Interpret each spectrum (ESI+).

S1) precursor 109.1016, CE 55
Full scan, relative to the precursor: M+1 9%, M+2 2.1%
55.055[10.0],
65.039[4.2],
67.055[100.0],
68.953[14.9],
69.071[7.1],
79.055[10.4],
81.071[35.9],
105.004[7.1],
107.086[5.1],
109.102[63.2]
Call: Ion formula C8H13+; adduct and structure open. Possibly formed in the source. Confidence 1.00. Retention time: 292 s.
Peaks: 109.102 = C8H13+ (precursor) | 81.071 = C6H9+ loss of C2H4 | 79.055 = C6H7+ loss of C2H6 | 69.071 = C5H9+ loss of C3H4 | 67.055 = C5H7+ loss of C3H6 | 65.039 = C5H5+ loss of C3H8 | 55.055 = C4H7+ loss of C4H6

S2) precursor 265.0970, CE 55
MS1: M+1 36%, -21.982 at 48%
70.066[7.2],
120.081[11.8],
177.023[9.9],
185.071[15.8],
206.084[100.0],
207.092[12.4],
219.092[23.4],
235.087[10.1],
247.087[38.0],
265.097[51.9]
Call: Likely formula C16H12N2O2 ([M+H]+, ion C16H13N2O2+). Confidence 0.96. Retention time: 285 s.
Possible structures for C16H12N2O2 [M+H]+ (probability): Perlolyrine, OCc1ccc(-c2nccc3c2[nH]c2ccccc23)o1 35% | [2-(9H-pyrido[3,4-b]indol-1-yl)furan-3-yl]methanol, OCc1ccoc1-c1nccc2c1[nH]c1ccccc12 34% | OCc1ccc(-c2nccc3[nH]c4ccccc4c23)o1 9% | something else 22%
Peaks: 265.097 = C16H13N2O2+ (precursor) | 247.087 = C16H11N2O+ loss of H2O | 219.092 = C15H11N2+ loss of CH2O2 | 207.092 = C14H11N2+ loss of C2H2O2 | 206.084 = C14H10N2+• | 185.071 = C11H9N2O+ loss of C5H4O

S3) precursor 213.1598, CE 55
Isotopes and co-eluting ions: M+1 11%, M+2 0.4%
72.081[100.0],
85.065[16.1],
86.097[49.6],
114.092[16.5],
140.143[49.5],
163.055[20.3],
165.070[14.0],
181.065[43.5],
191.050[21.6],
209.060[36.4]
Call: Ion formula C11H21N2O2+; adduct and structure open. Class: Carboxylic acids and derivatives. Confidence 0.96. Retention time: 301 s.
Peaks: 140.143 = C9H18N+ loss of C2H3NO2 | 114.092 = C6H12NO+ loss of C5H9NO | 86.097 = C5H12N+ | 85.065 = C5H9O+ | 72.081 = C4H10N+

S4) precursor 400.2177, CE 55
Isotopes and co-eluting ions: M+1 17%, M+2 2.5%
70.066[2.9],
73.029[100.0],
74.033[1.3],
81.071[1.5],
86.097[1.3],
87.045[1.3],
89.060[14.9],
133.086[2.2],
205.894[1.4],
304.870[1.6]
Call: Ion formula probably C16H34NO10+. Confidence 0.65. Retention time: 301 s.
Possible structures for C16H30O10 [M+NH4]+ (probability): O=C(O)CCOCCOCCOCCOCCOCCOCCC(=O)O 38% | O=COCCOCCOCCOCCOCCOCCOCCOC=O (in silico) 3% | something else 59%
Peaks: 89.060 = C4H9O2+ | 73.029 = C3H5O2+

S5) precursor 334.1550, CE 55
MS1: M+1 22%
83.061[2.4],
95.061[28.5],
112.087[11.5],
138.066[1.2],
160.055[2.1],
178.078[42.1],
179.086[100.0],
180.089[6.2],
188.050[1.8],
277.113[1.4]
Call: Likely formula C20H19N3O2 ([M+H]+, ion C20H20N3O2+). Class: Fluorenes. Confidence 0.99. Retention time: 296 s.
Possible structures for C20H19N3O2 [M+H]+ (probability): O=C(NCCc1cnc[nH]1)OCC1c2ccccc2-c2ccccc21 30% | something else 70%
Peaks: 179.086 = C14H11+ | 178.078 = C14H10+• | 112.087 = C5H10N3+ | 95.061 = C5H7N2+

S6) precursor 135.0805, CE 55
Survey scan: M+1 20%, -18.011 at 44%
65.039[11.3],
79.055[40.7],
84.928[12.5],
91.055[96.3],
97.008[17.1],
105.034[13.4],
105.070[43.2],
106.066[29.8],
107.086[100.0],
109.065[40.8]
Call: Likely formula C9H10O ([M+H]+, ion C9H11O+). Class: Benzene and substituted derivatives. Confidence 0.92. Retention time: 283 s.
Possible structures for C9H10O [M+H]+ (probability): 3,4-Dimethylbenzaldehyde, Cc1ccc(C=O)cc1C 10% | 2,4-Dimethylbenzaldehyde, Cc1ccc(C=O)c(C)c1 10% | something else 80%
Peaks: 109.065 = C7H9O+ loss of C2H2 | 107.086 = C8H11+ loss of CO | 105.070 = C8H9+ loss of CH2O | 105.034 = C7H5O+ loss of C2H6 | 91.055 = C7H7+ loss of C2H4O | 79.055 = C6H7+ loss of C3H4O | 65.039 = C5H5+ loss of C4H6O

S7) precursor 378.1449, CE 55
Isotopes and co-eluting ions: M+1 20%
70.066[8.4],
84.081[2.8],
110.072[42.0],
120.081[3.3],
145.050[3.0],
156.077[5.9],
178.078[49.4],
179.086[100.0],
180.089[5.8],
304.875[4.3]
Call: Likely formula C21H19N3O4 ([M+H]+, ion C21H20N3O4+). Confidence 0.95. Retention time: 277 s.
Possible structures for C21H19N3O4 [M+H]+ (probability): O=C(NC(Cc1cnc[nH]1)C(=O)O)OCC1c2ccccc2-c2ccccc21 55% | NC(Cc1cnc[nH]1)(C(=O)O)C(=O)OCC1c2ccccc2-c2ccccc21 4% | O=C(NC(Cc1ccn[nH]1)C(=O)O)OCC1c2ccccc2-c2ccccc21 4% | O=C(NC(Cn1cccn1)C(=O)O)OCC1c2ccccc2-c2ccccc21 3% | something else 34%
Peaks: 179.086 = C14H11+ | 178.078 = C14H10+• | 156.077 = C6H10N3O2+ | 110.072 = C5H8N3+ | 70.066 = C4H8N+

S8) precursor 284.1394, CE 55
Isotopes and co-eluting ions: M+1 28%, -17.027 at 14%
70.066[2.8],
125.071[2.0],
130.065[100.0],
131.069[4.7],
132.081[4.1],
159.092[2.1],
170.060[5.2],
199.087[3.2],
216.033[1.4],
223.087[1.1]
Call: Putatively cyclo(L-Trp-L-Pro) (C16H17N3O2, [M+H]+): O=C1NC(Cc2c[nH]c3ccccc23)C(=O)N2CCCC12. Belongs to Carboxylic acids and derivatives. Retention time: 276 s.
Peaks: 170.060 = C11H8NO+ | 159.092 = C10H11N2+ tryptophan immonium | 132.081 = C9H10N+ | 130.065 = C9H8N+ indolylmethyl (quinolinium) | 125.071 = C6H9N2O+

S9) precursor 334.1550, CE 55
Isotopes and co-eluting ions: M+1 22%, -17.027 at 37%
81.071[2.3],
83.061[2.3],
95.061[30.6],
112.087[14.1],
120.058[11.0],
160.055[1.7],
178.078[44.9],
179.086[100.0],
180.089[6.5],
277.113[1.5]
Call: Likely formula C20H19N3O2 ([M+H]+, ion C20H20N3O2+). Class: Fluorenes. Confidence 0.99. Retention time: 276 s.
Possible structures for C20H19N3O2 [M+H]+ (probability): O=C(NCCc1cnc[nH]1)OCC1c2ccccc2-c2ccccc21 30% | something else 70%
Peaks: 179.086 = C14H11+ | 178.078 = C14H10+• | 120.058 = C8H8O+• | 112.087 = C5H10N3+ | 95.061 = C5H7N2+

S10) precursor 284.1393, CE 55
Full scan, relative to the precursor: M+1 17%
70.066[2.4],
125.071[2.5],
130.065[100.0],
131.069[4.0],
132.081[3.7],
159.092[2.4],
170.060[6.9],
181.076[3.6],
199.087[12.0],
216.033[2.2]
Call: C16H17N3O2, seen as [M+H]+. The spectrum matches cyclo(L-Trp-L-Pro), O=C1NC(Cc2c[nH]c3ccccc23)C(=O)N2CCCC12 (MSI level 2). Belongs to Organic acids and derivatives > Carboxylic acids and derivatives. Retention time: 297 s.
Peaks: 170.060 = C11H8NO+ | 159.092 = C10H11N2+ tryptophan immonium | 132.081 = C9H10N+ | 130.065 = C9H8N+ indolylmethyl (quinolinium) | 125.071 = C6H9N2O+

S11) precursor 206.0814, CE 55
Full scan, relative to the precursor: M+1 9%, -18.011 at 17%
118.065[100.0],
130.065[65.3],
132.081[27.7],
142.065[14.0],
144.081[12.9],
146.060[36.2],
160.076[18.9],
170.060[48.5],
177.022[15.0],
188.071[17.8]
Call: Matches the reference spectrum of Indolelactic acid. Formula C11H11NO3, ion [M+H]+, structure O=C(O)C(O)Cc1c[nH]c2ccccc12. Compound class: Organoheterocyclic compounds / Indoles and derivatives. Retention time: 292 s.
Peaks: 188.071 = C11H10NO2+ loss of H2O | 170.060 = C11H8NO+ loss of 2 H2O | 160.076 = C10H10NO+ loss of CH2O2 | 146.060 = C9H8NO+ loss of C2H4O2 | 144.081 = C10H10N+ loss of CH2O3 | 142.065 = C10H8N+ loss of CH2O2 + H2O | 132.081 = C9H10N+ loss of C2H2O3 | 130.065 = C9H8N+ indolylmethyl (quinolinium) | 118.065 = C8H8N+ loss of C3H4O3

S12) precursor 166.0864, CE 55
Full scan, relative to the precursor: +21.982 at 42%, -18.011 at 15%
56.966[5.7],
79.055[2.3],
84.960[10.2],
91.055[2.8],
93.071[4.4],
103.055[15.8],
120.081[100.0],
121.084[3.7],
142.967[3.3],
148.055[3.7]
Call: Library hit: Phenylalanine; C9H11NO2; [M+H]+; O=C(O)C(N)Cc1ccccc1. Belongs to Carboxylic acids and derivatives. Retention time: 287 s.
Peaks: 120.081 = C8H10N+ loss of CH2O2 | 103.055 = C8H7+ loss of CH5NO2 | 93.071 = C7H9+ loss of C2H3NO2 | 91.055 = C7H7+ loss of C2H5NO2 | 79.055 = C6H7+ loss of C3H5NO2

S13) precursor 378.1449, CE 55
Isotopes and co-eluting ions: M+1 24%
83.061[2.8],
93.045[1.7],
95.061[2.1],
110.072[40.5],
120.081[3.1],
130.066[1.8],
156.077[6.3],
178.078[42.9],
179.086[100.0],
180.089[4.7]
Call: Likely formula C21H19N3O4 ([M+H]+, ion C21H20N3O4+). Confidence 0.96. Retention time: 302 s.
Possible structures for C21H19N3O4 [M+H]+ (probability): O=C(NC(Cc1cnc[nH]1)C(=O)O)OCC1c2ccccc2-c2ccccc21 55% | NC(Cc1cnc[nH]1)(C(=O)O)C(=O)OCC1c2ccccc2-c2ccccc21 4% | O=C(NC(Cc1ccn[nH]1)C(=O)O)OCC1c2ccccc2-c2ccccc21 4% | O=C(NC(Cn1cccn1)C(=O)O)OCC1c2ccccc2-c2ccccc21 3% | something else 34%
Peaks: 179.086 = C14H11+ | 178.078 = C14H10+• | 156.077 = C6H10N3O2+ | 110.072 = C5H8N3+

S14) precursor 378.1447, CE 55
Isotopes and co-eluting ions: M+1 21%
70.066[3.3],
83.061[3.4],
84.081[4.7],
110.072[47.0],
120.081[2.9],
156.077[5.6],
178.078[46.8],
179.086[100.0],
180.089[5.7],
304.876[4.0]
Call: Likely formula C21H19N3O4 ([M+H]+, ion C21H20N3O4+). Confidence 0.95. Retention time: 291 s.
Possible structures for C21H19N3O4 [M+H]+ (probability): O=C(NC(Cc1cnc[nH]1)C(=O)O)OCC1c2ccccc2-c2ccccc21 55% | NC(Cc1cnc[nH]1)(C(=O)O)C(=O)OCC1c2ccccc2-c2ccccc21 4% | O=C(NC(Cc1ccn[nH]1)C(=O)O)OCC1c2ccccc2-c2ccccc21 4% | O=C(NC(Cn1cccn1)C(=O)O)OCC1c2ccccc2-c2ccccc21 3% | something else 34%
Peaks: 179.086 = C14H11+ | 178.078 = C14H10+• | 156.077 = C6H10N3O2+ | 110.072 = C5H8N3+ | 84.081 = C5H10N+

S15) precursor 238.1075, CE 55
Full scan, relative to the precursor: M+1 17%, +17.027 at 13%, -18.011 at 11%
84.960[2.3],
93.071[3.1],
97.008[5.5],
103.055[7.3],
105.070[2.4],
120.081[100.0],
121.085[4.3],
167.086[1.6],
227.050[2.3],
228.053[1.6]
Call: [M+H]+ of C12H15NO4: N-lactoyl-phenylalanine, CC(O)C(=O)NC(Cc1ccccc1)C(=O)O. Class: Carboxylic acids and derivatives. Confidence 0.90. Retention time: 285 s.
Possible structures for C12H15NO4 [M+H]+ (probability): N-lactoyl-phenylalanine, CC(O)C(=O)NC(Cc1ccccc1)C(=O)O 90% | something else 10%
Peaks: 120.081 = C8H10N+ phenylalanine immonium | 103.055 = C8H7+

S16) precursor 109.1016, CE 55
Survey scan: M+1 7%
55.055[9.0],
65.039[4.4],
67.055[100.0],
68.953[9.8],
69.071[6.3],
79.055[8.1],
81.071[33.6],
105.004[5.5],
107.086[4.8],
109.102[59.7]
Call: Ion formula C8H13+; adduct and structure open. Confidence 1.00. Retention time: 302 s.
Peaks: 109.102 = C8H13+ (precursor) | 81.071 = C6H9+ loss of C2H4 | 79.055 = C6H7+ loss of C2H6 | 69.071 = C5H9+ loss of C3H4 | 67.055 = C5H7+ loss of C3H6 | 65.039 = C5H5+ loss of C3H8 | 55.055 = C4H7+ loss of C4H6

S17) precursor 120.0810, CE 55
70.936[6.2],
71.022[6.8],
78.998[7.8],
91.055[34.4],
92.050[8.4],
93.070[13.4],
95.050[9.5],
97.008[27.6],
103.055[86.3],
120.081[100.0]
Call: Ion formula C8H10N+; adduct and structure open. Possibly formed in the source. Confidence 1.00. Retention time: 281 s.
Peaks: 120.081 = C8H10N+ (precursor) | 103.055 = C8H7+ loss of NH3 | 93.070 = C7H9+ loss of HCN | 92.050 = C6H6N+ loss of C2H4 | 91.055 = C7H7+ loss of CH3N

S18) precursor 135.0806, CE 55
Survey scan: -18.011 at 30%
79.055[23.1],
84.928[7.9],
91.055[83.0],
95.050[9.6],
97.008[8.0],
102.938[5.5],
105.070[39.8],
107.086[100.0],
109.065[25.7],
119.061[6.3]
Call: Ion formula C9H11O+; adduct and structure open. Class: Benzene and substituted derivatives. Confidence 1.00. Retention time: 294 s.
Peaks: 109.065 = C7H9O+ loss of C2H2 | 107.086 = C8H11+ loss of CO | 105.070 = C8H9+ loss of CH2O | 95.050 = C6H7O+ loss of C3H4 | 91.055 = C7H7+ loss of C2H4O | 79.055 = C6H7+ loss of C3H4O

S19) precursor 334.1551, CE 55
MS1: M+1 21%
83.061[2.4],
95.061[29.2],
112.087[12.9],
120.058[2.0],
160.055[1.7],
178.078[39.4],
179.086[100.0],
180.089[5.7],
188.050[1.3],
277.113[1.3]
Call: Likely formula C20H19N3O2 ([M+H]+, ion C20H20N3O2+). Class: Fluorenes. Confidence 0.99. Retention time: 286 s.
Possible structures for C20H19N3O2 [M+H]+ (probability): O=C(NCCc1cnc[nH]1)OCC1c2ccccc2-c2ccccc21 30% | something else 70%
Peaks: 179.086 = C14H11+ | 178.078 = C14H10+• | 112.087 = C5H10N3+ | 95.061 = C5H7N2+

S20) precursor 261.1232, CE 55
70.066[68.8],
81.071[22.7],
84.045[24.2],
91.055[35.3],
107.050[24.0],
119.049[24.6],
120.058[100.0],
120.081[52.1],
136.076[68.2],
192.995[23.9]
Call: [M+H]+ of C14H16N2O3: cyclo(tyrosyl-prolyl), O=C1NC(Cc2ccc(O)cc2)C(=O)N2CCCC12, or an isomer much like it. Class: Carboxylic acids and derivatives. Confidence 0.92. Retention time: 284 s.
Possible structures for C14H16N2O3 [M+H]+ (probability): cyclo(tyrosyl-prolyl), O=C1NC(Cc2ccc(O)cc2)C(=O)N2CCCC12 33% | something else 67%
Peaks: 136.076 = C8H10NO+ | 120.081 = C8H10N+ | 120.058 = C8H8O+• | 119.049 = C8H7O+ | 107.050 = C7H7O+ | 91.055 = C7H7+ | 84.045 = C4H6NO+ | 81.071 = C6H9+ | 70.066 = C4H8N+

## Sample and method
Sample origin: Bacteroides fragilis
Mass spectrometer: Thermo Q-Exactive HF
Study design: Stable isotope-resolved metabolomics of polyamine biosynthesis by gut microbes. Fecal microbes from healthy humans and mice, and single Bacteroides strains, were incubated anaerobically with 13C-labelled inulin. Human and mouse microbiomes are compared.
Time: 24 h
Method: Fmoc-derivatization-LC-HRMS
Material: microbial cells
Strain: ATCC 25285
Treatment: 13C-labelled inulin tracer
Project: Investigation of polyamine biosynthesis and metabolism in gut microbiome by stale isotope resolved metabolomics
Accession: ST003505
